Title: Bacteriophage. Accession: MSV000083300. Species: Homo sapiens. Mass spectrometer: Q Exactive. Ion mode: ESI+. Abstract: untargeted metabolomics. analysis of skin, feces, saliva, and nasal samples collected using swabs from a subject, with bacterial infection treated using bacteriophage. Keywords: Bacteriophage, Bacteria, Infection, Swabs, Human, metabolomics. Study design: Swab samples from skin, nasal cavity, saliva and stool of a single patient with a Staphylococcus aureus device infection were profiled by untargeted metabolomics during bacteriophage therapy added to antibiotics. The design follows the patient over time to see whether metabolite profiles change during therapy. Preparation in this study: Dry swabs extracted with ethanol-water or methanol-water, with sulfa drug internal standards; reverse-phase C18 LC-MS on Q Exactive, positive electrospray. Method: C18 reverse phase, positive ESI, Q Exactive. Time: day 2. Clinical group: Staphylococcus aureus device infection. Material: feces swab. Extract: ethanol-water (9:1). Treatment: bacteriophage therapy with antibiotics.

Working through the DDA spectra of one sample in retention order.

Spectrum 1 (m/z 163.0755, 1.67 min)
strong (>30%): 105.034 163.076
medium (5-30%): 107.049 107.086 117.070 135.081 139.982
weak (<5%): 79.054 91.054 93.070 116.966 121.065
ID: Ion formula C10H11O2+; adduct and structure open. Confidence 1.00.
Chance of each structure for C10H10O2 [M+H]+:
- 0.13 Allyl benzoate, C=CCOC(=O)c1ccccc1
- 0.10 Benzoylacetone, CC(=O)CC(=O)c1ccccc1
- 0.06 cyclopropyl benzoate, O=C(OC1CC1)c1ccccc1
- 0.71 none of these
Fragment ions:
- 79.054 = C6H7+
- 91.054 = C7H7+
- 93.070 = C7H9+
- 105.034 = C7H5O+
- 107.049 = C7H7O+
- 107.086 = C8H11+
- 117.070 = C9H9+
- 121.065 = C8H9O+
- 135.081 = C9H11O+
- 163.076 = C10H11O2+ (precursor)

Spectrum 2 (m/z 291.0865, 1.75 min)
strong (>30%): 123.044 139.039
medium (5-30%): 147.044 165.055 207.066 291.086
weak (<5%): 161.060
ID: epicatechin, C15H14O6, [M+H]+, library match (level 2). SMILES Oc1cc(O)c2c(c1)OC(c1ccc(O)c(O)c1)C(O)C2 Ambiguous: 3`,4,4`,5,7-Pentahydroxyflavan (Oc1cc(O)c2c(c1)OC(c1ccc(O)c(O)c1)CC2O) fits too. Compound class: Phenylpropanoids and polyketides / Flavonoids.
Fragment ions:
- 123.044 = C7H7O2+
- 139.039 = C7H7O3+
- 147.044 = C9H7O2+
- 161.060 = C10H9O2+
- 165.055 = C9H9O3+
- 207.066 = C11H11O4+
- 291.086 = C15H15O6+ (precursor)

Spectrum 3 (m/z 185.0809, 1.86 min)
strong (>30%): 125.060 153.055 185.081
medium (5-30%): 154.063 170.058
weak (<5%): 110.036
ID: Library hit: 3,4,5-Trimethoxyphenol; C9H12O4; [M+H]+; COc1cc(O)cc(OC)c1OC.
Fragment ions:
- 125.060 = C7H9O2+
- 153.055 = C8H9O3+
- 154.063 = C8H10O3+•
- 185.081 = C9H13O4+ (precursor)

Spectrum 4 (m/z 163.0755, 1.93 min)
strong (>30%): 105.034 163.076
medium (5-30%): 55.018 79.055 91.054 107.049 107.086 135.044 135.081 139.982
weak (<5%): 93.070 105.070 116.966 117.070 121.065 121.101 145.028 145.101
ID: Ion formula C10H11O2+; adduct and structure open. May be an in-source fragment. Confidence 1.00.
Fragment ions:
- 55.018 = C3H3O+
- 79.055 = C6H7+
- 91.054 = C7H7+
- 93.070 = C7H9+
- 105.034 = C7H5O+
- 105.070 = C8H9+
- 107.049 = C7H7O+
- 107.086 = C8H11+
- 117.070 = C9H9+
- 121.065 = C8H9O+
- 135.044 = C8H7O2+
- 135.081 = C9H11O+
- 163.076 = C10H11O2+ (precursor)

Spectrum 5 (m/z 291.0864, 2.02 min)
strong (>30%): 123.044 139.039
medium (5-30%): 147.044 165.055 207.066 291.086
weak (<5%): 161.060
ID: C15H14O6, seen as [M+H]+. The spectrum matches epicatechin, Oc1cc(O)c2c(c1)OC(c1ccc(O)c(O)c1)C(O)C2 (MSI level 2). Could also be 3`,4,4`,5,7-Pentahydroxyflavan (Oc1cc(O)c2c(c1)OC(c1ccc(O)c(O)c1)CC2O). Class: Phenylpropanoids and polyketides / Flavonoids.
Fragment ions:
- 123.044 = C7H7O2+
- 139.039 = C7H7O3+
- 147.044 = C9H7O2+
- 161.060 = C10H9O2+
- 165.055 = C9H9O3+
- 207.066 = C11H11O4+
- 291.086 = C15H15O6+ (precursor)

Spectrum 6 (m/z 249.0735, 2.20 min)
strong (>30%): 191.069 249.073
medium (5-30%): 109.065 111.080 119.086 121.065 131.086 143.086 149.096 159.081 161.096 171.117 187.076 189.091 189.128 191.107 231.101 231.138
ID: Ion formula C11H14NaO5+; adduct and structure open. This ion alone may not settle the call. Confidence 0.97.
Fragment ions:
- 109.065 = C7H9O+
- 111.080 = C7H11O+
- 119.086 = C9H11+
- 121.065 = C8H9O+
- 131.086 = C10H11+
- 191.069 = C9H12NaO3+
- 249.073 = C11H14NaO5+ (precursor)

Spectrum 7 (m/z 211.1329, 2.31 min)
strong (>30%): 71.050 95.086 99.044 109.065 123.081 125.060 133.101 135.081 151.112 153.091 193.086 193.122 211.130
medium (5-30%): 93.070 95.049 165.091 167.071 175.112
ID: Ion formula C12H19O3+; adduct and structure open. Confidence 1.00.
Fragment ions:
- 71.050 = C4H7O+
- 93.070 = C7H9+
- 95.049 = C6H7O+
- 95.086 = C7H11+
- 99.044 = C5H7O2+
- 109.065 = C7H9O+
- 123.081 = C8H11O+
- 125.060 = C7H9O2+
- 133.101 = C10H13+
- 135.081 = C9H11O+
- 151.112 = C10H15O+
- 153.091 = C9H13O2+
- 165.091 = C10H13O2+
- 167.071 = C9H11O3+
- 175.112 = C12H15O+
- 193.122 = C12H17O2+

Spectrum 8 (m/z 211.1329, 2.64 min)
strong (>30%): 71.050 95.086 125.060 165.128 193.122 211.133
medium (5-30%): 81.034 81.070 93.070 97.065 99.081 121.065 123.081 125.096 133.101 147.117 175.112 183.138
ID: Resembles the [M+H-H2O]+ spectrum of 2-(6-hydroxy-6-methyloctyl)-2H-furan-5-one (CCC(C)(O)CCCCCC1C=CC(=O)O1, m/z 209.1536); the precursor differs by +O -CH2. Ion formula C12H19O3+. The formula is firmer than the structure.
Fragment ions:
- 71.050 = C4H7O+
- 81.034 = C5H5O+
- 81.070 = C6H9+
- 93.070 = C7H9+
- 95.086 = C7H11+
- 97.065 = C6H9O+
- 99.081 = C6H11O+
- 121.065 = C8H9O+
- 123.081 = C8H11O+
- 125.060 = C7H9O2+
- 125.096 = C8H13O+
- 133.101 = C10H13+
- 147.117 = C11H15+
- 165.128 = C11H17O+
- 175.112 = C12H15O+
- 193.122 = C12H17O2+
- 211.133 = C12H19O3+ (precursor)

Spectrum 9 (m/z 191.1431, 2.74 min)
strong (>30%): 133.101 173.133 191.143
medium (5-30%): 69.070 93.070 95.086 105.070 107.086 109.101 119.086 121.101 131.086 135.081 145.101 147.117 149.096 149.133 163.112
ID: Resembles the [M+H]+ spectrum of b-Caryophyllene oxide (C=C1CCC2OC2(C)CCC2C1CC2(C)C, m/z 221.1900); the precursor differs by -C2H6. That gives C13H18O ([M+H]+). The formula is firmer than the structure.
Fragment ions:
- 69.070 = C5H9+
- 93.070 = C7H9+
- 95.086 = C7H11+
- 105.070 = C8H9+
- 107.086 = C8H11+
- 109.101 = C8H13+
- 119.086 = C9H11+
- 121.101 = C9H13+
- 131.086 = C10H11+
- 133.101 = C10H13+
- 135.081 = C9H11O+
- 145.101 = C11H13+
- 147.117 = C11H15+
- 149.096 = C10H13O+
- 149.133 = C11H17+
- 173.133 = C13H17+
- 191.143 = C13H19O+ (precursor)

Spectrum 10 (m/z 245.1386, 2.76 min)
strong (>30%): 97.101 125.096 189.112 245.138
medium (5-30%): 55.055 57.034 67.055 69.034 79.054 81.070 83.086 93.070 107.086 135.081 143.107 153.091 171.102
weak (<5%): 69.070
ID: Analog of Diethyl 2-methyl-3-oxosuccinate (CCOC(=O)C(=O)C(C)C(=O)OCC); mass difference +42.0470, +C3H6. Ion C12H21O5+, neutral C12H20O5. Treat the relationship as a lead only.
Fragment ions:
- 55.055 = C4H7+
- 57.034 = C3H5O+
- 67.055 = C5H7+
- 69.034 = C4H5O+
- 69.070 = C5H9+
- 79.054 = C6H7+
- 81.070 = C6H9+
- 83.086 = C6H11+
- 93.070 = C7H9+
- 97.101 = C7H13+
- 107.086 = C8H11+
- 125.096 = C8H13O+
- 135.081 = C9H11O+
- 153.091 = C9H13O2+
- 171.102 = C9H15O3+
- 189.112 = C9H17O4+
- 245.138 = C12H21O5+ (precursor)

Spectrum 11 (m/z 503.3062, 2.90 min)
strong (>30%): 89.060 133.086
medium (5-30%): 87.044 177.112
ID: C22H46O12, seen as [M+H]+. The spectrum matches undecaethylene glycol, OCCOCCOCCOCCOCCOCCOCCOCCOCCOCCOCCO (MSI level 2).
Fragment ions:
- 87.044 = C4H7O2+
- 89.060 = C4H9O2+ (*CCOCCO)
- 133.086 = C6H13O3+ (*CCOCCOCCO)
- 177.112 = C8H17O4+ (*CCOCCOCCOCCO)

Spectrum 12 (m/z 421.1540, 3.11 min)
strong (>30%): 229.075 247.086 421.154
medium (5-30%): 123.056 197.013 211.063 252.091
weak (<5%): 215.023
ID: Not annotated.

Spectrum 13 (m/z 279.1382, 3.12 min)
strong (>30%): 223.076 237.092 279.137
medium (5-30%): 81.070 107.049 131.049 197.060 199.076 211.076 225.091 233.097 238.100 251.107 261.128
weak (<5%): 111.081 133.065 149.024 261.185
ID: Unknown.

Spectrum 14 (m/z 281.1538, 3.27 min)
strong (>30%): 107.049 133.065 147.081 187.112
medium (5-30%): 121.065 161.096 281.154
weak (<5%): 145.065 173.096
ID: Ion formula C19H21O2+; adduct and structure open. Confidence 0.98.
Fragment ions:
- 107.049 = C7H7O+
- 121.065 = C8H9O+
- 133.065 = C9H9O+
- 145.065 = C10H9O+
- 147.081 = C10H11O+
- 161.096 = C11H13O+
- 173.096 = C12H13O+
- 187.112 = C13H15O+
- 281.154 = C19H21O2+ (precursor)

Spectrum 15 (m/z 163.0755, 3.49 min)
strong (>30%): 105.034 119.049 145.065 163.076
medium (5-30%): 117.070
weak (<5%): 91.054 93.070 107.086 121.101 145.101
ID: Ion formula C10H11O2+; adduct and structure open. Confidence 1.00.
Fragment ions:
- 91.054 = C7H7+
- 93.070 = C7H9+
- 105.034 = C7H5O+
- 107.086 = C8H11+
- 117.070 = C9H9+
- 119.049 = C8H7O+
- 145.065 = C10H9O+
- 163.076 = C10H11O2+ (precursor)

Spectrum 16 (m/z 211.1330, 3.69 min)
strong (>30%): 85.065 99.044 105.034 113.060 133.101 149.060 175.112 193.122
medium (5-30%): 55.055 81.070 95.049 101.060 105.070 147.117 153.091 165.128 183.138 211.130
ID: Ion formula C12H19O3+; adduct and structure open. Confidence 1.00.
Fragment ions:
- 55.055 = C4H7+
- 81.070 = C6H9+
- 85.065 = C5H9O+
- 95.049 = C6H7O+
- 99.044 = C5H7O2+
- 101.060 = C5H9O2+
- 105.034 = C7H5O+
- 105.070 = C8H9+
- 113.060 = C6H9O2+
- 133.101 = C10H13+
- 147.117 = C11H15+
- 149.060 = C9H9O2+
- 153.091 = C9H13O2+
- 165.128 = C11H17O+
- 175.112 = C12H15O+
- 183.138 = C11H19O2+
- 193.122 = C12H17O2+

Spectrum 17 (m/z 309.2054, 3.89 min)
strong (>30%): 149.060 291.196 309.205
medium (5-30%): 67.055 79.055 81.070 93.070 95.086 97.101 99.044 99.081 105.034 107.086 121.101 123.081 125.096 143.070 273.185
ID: Ion formula probably C18H29O4+. Confidence 0.79.
Fragment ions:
- 67.055 = C5H7+
- 79.055 = C6H7+
- 81.070 = C6H9+
- 93.070 = C7H9+
- 95.086 = C7H11+
- 97.101 = C7H13+
- 99.044 = C5H7O2+
- 99.081 = C6H11O+
- 105.034 = C7H5O+
- 107.086 = C8H11+
- 121.101 = C9H13+
- 123.081 = C8H11O+
- 125.096 = C8H13O+
- 143.070 = C7H11O3+
- 149.060 = C9H9O2+
- 273.185 = C18H25O2+
- 291.196 = C18H27O3+
- 309.205 = C18H29O4+ (precursor)

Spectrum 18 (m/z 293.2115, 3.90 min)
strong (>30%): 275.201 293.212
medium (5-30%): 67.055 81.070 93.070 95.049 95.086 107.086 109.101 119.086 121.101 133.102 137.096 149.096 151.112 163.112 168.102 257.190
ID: Ion formula C18H29O3+; adduct and structure open. Class: Fatty Acyls. Confidence 1.00.
Fragment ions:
- 67.055 = C5H7+
- 81.070 = C6H9+
- 93.070 = C7H9+
- 95.049 = C6H7O+
- 95.086 = C7H11+
- 107.086 = C8H11+
- 109.101 = C8H13+
- 119.086 = C9H11+
- 121.101 = C9H13+
- 133.102 = C10H13+
- 137.096 = C9H13O+
- 149.096 = C10H13O+
- 151.112 = C10H15O+
- 163.112 = C11H15O+
- 257.190 = C18H25O+
- 275.201 = C18H27O2+
- 293.212 = C18H29O3+ (precursor)

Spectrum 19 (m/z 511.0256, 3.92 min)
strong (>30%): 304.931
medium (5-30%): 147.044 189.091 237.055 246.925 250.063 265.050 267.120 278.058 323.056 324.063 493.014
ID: Not annotated.

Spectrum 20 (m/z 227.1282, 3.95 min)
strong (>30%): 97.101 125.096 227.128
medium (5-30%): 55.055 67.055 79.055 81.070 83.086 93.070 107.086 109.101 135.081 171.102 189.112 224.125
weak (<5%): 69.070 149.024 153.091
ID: Ion formula C12H19O4+; adduct and structure open. May be an in-source fragment. Confidence 1.00.
Fragment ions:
- 55.055 = C4H7+
- 67.055 = C5H7+
- 69.070 = C5H9+
- 79.055 = C6H7+
- 81.070 = C6H9+
- 83.086 = C6H11+
- 93.070 = C7H9+
- 97.101 = C7H13+
- 107.086 = C8H11+
- 109.101 = C8H13+
- 125.096 = C8H13O+
- 135.081 = C9H11O+
- 153.091 = C9H13O2+
- 171.102 = C9H15O3+
- 189.112 = C9H17O4+
- 227.128 = C12H19O4+ (precursor)

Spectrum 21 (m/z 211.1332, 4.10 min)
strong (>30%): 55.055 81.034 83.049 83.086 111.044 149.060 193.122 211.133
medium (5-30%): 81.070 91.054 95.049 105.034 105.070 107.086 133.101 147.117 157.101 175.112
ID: Ion formula C12H19O3+; adduct and structure open. Confidence 1.00.
Fragment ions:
- 55.055 = C4H7+
- 81.034 = C5H5O+
- 81.070 = C6H9+
- 83.049 = C5H7O+
- 83.086 = C6H11+
- 91.054 = C7H7+
- 95.049 = C6H7O+
- 105.034 = C7H5O+
- 105.070 = C8H9+
- 107.086 = C8H11+
- 111.044 = C6H7O2+
- 133.101 = C10H13+
- 147.117 = C11H15+
- 149.060 = C9H9O2+
- 157.101 = C12H13+
- 175.112 = C12H15O+
- 193.122 = C12H17O2+
- 211.133 = C12H19O3+ (precursor)

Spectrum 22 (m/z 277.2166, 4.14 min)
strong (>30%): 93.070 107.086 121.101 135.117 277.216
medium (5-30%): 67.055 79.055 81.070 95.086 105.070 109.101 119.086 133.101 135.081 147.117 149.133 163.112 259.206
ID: Ion formula C18H29O2+; adduct and structure open. Confidence 1.00.
Fragment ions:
- 67.055 = C5H7+
- 79.055 = C6H7+
- 81.070 = C6H9+
- 93.070 = C7H9+
- 95.086 = C7H11+
- 105.070 = C8H9+
- 107.086 = C8H11+
- 109.101 = C8H13+
- 119.086 = C9H11+
- 121.101 = C9H13+
- 133.101 = C10H13+
- 135.081 = C9H11O+
- 135.117 = C10H15+
- 147.117 = C11H15+
- 149.133 = C11H17+
- 163.112 = C11H15O+
- 259.206 = C18H27O+
- 277.216 = C18H29O2+ (precursor)

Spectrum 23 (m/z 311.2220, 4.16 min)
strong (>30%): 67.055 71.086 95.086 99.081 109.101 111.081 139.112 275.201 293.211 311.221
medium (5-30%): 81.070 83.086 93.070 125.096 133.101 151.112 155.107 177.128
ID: Ion formula C18H31O4+; adduct and structure open. Confidence 1.00.
Fragment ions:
- 67.055 = C5H7+
- 71.086 = C5H11+
- 81.070 = C6H9+
- 83.086 = C6H11+
- 93.070 = C7H9+
- 95.086 = C7H11+
- 99.081 = C6H11O+
- 109.101 = C8H13+
- 111.081 = C7H11O+
- 125.096 = C8H13O+
- 133.101 = C10H13+
- 139.112 = C9H15O+
- 151.112 = C10H15O+
- 155.107 = C9H15O2+
- 177.128 = C12H17O+
- 275.201 = C18H27O2+
- 293.211 = C18H29O3+
- 311.221 = C18H31O4+ (precursor)

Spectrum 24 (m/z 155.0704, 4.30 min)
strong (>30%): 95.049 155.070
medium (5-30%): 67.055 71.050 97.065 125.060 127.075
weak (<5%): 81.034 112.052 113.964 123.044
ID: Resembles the [M+H]+ spectrum of 3,4-Dimethoxy-5-hydroxybenzaldehyde (COc1cc(C=O)cc(O)c1OC, m/z 183.0652); the precursor differs by -CO. Ion C8H11O3+, neutral C8H10O3. Treat the relationship as a lead only.
Fragment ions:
- 67.055 = C5H7+
- 95.049 = C6H7O+
- 123.044 = C7H7O2+
- 127.075 = C7H11O2+
- 155.070 = C8H11O3+ (precursor)

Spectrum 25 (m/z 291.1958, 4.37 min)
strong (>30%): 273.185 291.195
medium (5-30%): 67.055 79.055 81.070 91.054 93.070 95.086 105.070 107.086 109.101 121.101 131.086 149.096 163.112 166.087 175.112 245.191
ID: Ion formula C18H27O3+; adduct and structure open. Confidence 1.00.
Fragment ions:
- 67.055 = C5H7+
- 79.055 = C6H7+
- 81.070 = C6H9+
- 91.054 = C7H7+
- 93.070 = C7H9+
- 95.086 = C7H11+
- 105.070 = C8H9+
- 107.086 = C8H11+
- 109.101 = C8H13+
- 121.101 = C9H13+
- 131.086 = C10H11+
- 149.096 = C10H13O+
- 163.112 = C11H15O+
- 175.112 = C12H15O+
- 245.191 = C17H25O+
- 273.185 = C18H25O2+
- 291.195 = C18H27O3+ (precursor)

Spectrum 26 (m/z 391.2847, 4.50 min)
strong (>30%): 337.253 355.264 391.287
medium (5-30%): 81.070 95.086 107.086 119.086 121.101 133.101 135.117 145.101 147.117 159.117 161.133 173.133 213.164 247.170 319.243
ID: C24H39O4+; most likely C24H38O4 as [M+H]+. No structure assigned. Confidence 0.80.
Chance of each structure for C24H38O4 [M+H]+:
- 0.09 CC(CCC(=O)O)C1CCC2C3CC(=O)C4CC(O)CCC4(C)C3CCC12C
- 0.05 3beta,7beta-Dihydroxychol-5-en-24-oic Acid, CC(CCC(=O)O)C1CCC2C3C(O)C=C4CC(O)CCC4(C)C3CCC12C
- 0.86 none of these
Fragment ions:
- 81.070 = C6H9+
- 95.086 = C7H11+
- 107.086 = C8H11+
- 119.086 = C9H11+
- 121.101 = C9H13+
- 133.101 = C10H13+
- 135.117 = C10H15+
- 145.101 = C11H13+
- 147.117 = C11H15+
- 159.117 = C12H15+
- 161.133 = C12H17+
- 173.133 = C13H17+
- 213.164 = C16H21+
- 247.170 = C16H23O2+
- 319.243 = C24H31+
- 337.253 = C24H33O+
- 355.264 = C24H35O2+
- 391.287 = C24H39O4+ (precursor)

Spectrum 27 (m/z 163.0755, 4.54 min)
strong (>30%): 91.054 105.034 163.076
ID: C10H11O2+; most likely C10H10O2 as [M+H]+. No structure assigned. Confidence 0.98.
Chance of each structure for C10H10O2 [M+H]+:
- 0.33 Allyl benzoate, C=CCOC(=O)c1ccccc1
- 0.24 Benzoylacetone, CC(=O)CC(=O)c1ccccc1
- 0.16 1-(7-methoxycyclohepta-1,3,4,6-tetraen-1-yl)ethanone, COC1=CC=C=CC=C1C(C)=O
- 0.27 none of these
Fragment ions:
- 91.054 = C7H7+
- 105.034 = C7H5O+
- 163.076 = C10H11O2+ (precursor)

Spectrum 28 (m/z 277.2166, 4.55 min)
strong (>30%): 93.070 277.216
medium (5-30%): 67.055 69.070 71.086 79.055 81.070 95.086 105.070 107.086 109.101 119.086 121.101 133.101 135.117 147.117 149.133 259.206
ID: Ion formula C18H29O2+; adduct and structure open. Confidence 1.00.
Fragment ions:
- 67.055 = C5H7+
- 69.070 = C5H9+
- 71.086 = C5H11+
- 79.055 = C6H7+
- 81.070 = C6H9+
- 93.070 = C7H9+
- 95.086 = C7H11+
- 105.070 = C8H9+
- 107.086 = C8H11+
- 109.101 = C8H13+
- 119.086 = C9H11+
- 121.101 = C9H13+
- 133.101 = C10H13+
- 135.117 = C10H15+
- 147.117 = C11H15+
- 149.133 = C11H17+
- 259.206 = C18H27O+
- 277.216 = C18H29O2+ (precursor)

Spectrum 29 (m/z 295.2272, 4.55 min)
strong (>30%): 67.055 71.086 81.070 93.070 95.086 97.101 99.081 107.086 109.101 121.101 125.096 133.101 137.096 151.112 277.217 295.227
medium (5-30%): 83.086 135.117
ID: Ion formula C18H31O3+; adduct and structure open. Confidence 1.00.
Fragment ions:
- 67.055 = C5H7+
- 71.086 = C5H11+
- 81.070 = C6H9+
- 83.086 = C6H11+
- 93.070 = C7H9+
- 95.086 = C7H11+
- 97.101 = C7H13+
- 99.081 = C6H11O+
- 107.086 = C8H11+
- 109.101 = C8H13+
- 121.101 = C9H13+
- 125.096 = C8H13O+
- 133.101 = C10H13+
- 135.117 = C10H15+
- 137.096 = C9H13O+
- 151.112 = C10H15O+
- 277.217 = C18H29O2+
- 295.227 = C18H31O3+ (precursor)
